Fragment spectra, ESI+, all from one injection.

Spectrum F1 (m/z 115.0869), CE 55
98.0606, int 100 <C5H8NO+ (NH3 lost)> / 55.0551, int 67 <C4H7+ (CH4N2O lost)> / 72.0815, int 47 <C4H10N+ (HNCO lost)> / 115.0870, int 44 <C5H11N2O+ (precursor)> / 70.0658, int 10 <C4H8N+ (CH3NO lost)> / 56.0139, int 7 <C2H2NO+ (C3H9N lost)> / 99.0639, int 4
-> Ion C5H11N2O+, likely [M+H]+ of C5H10N2O; structure open. RT 11.8 min.
Ranked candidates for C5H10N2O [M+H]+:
43% pyrrolidine-1-carboxamide, NC(=O)N1CCCC1
4% 1,3-diazepan-2-one, O=C1NCCCCN1
53% not listed

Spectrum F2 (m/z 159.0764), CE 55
55.0551, int 100 <C4H7+> / 98.0605, int 99 <C5H8NO+ (CH3NO2 lost)> / 76.9336, int 47 / 72.0815, int 40 <C4H10N+ (C2HNO3 lost)> / 74.0243, int 27 <C2H4NO2+ (C4H7NO lost)> / 131.9746, int 27 / 152.1214, int 21 / 69.0697, int 19 <C5H9+ (CH2N2O3 lost)> / 69.1006, int 18
-> Composition C6H11N2O3+; not identified further. RT 11.8 min.

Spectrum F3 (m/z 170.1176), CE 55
93.0705, int 100 <C7H9+ (C2H7NO2 lost)> / 79.0549, int 78 <C6H7+ (C3H9NO2 lost)> / 107.0860, int 58 <C8H11+ (CH5NO2 lost)> / 135.0808, int 43 <C9H11O+ (H2O + NH3 lost)> / 93.0579, int 36 <C6H7N+•> / 55.0551, int 35 <C4H7+> / 81.0705, int 32 <C6H9+ (C3H7NO2 lost)> / 91.0548, int 30 <C7H7+ (C2H9NO2 lost)> / 67.0550, int 29 <C5H7+> / 125.0965, int 26 <C8H13O+ (CH3NO lost)> / 92.0500, int 18 <C6H6N+ (C3H10O2 lost)> / 72.0452, int 17 <C3H6NO+ (C6H10O lost)> / 109.0654, int 17 <C7H9O+ (C2H7NO lost)> / 117.0703, int 17 <C9H9+ (2 H2O + NH3 lost)> / 57.0343, int 14 <C3H5O+> / 83.0862, int 13 <C6H11+ (C3H5NO2 lost)> / 152.1074, int 12 <C9H14NO+ (H2O lost)> / 110.0969, int 11 <C7H12N+ (C2H4O2 lost)> / 55.0188, int 11 <C3H3O+> / 95.0497, int 11 <C6H7O+ (C3H9NO lost)> / 111.0809, int 10 <C7H11O+ (C2H5NO lost)> / 97.1017, int 10 <C7H13+ (C2H3NO2 lost)> / 84.0814, int 10 <C5H10N+ (C4H6O2 lost)> / 89.0716, int 9 / 128.9511, int 8 / 124.1125, int 7 <C8H14N+ (CH2O2 lost)> / 118.0353, int 7 / 69.0708, int 7 <C5H9+> / 109.1017, int 7 <C8H13+ (CH3NO2 lost)> / 105.0704, int 6 <C8H9+ (CH7NO2 lost)> / 146.9618, int 5 / 111.0921, int 4 / 70.0658, int 4 <C4H8N+> / 71.0499, int 4 <C4H7O+ (C5H9NO lost)>
-> Composition C9H16NO2+; not identified further. RT 11.8 min.

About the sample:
Organism or sample type: Bacteroides thetaiotaomicron
Acquired on: Thermo Q-Exactive HF
Sample metadata: time: 24 h; strain: ATCC 29148; treatment: 13C-labelled inulin tracer; material: microbial cells; method: Fmoc-derivatization-LC-HRMS
Project: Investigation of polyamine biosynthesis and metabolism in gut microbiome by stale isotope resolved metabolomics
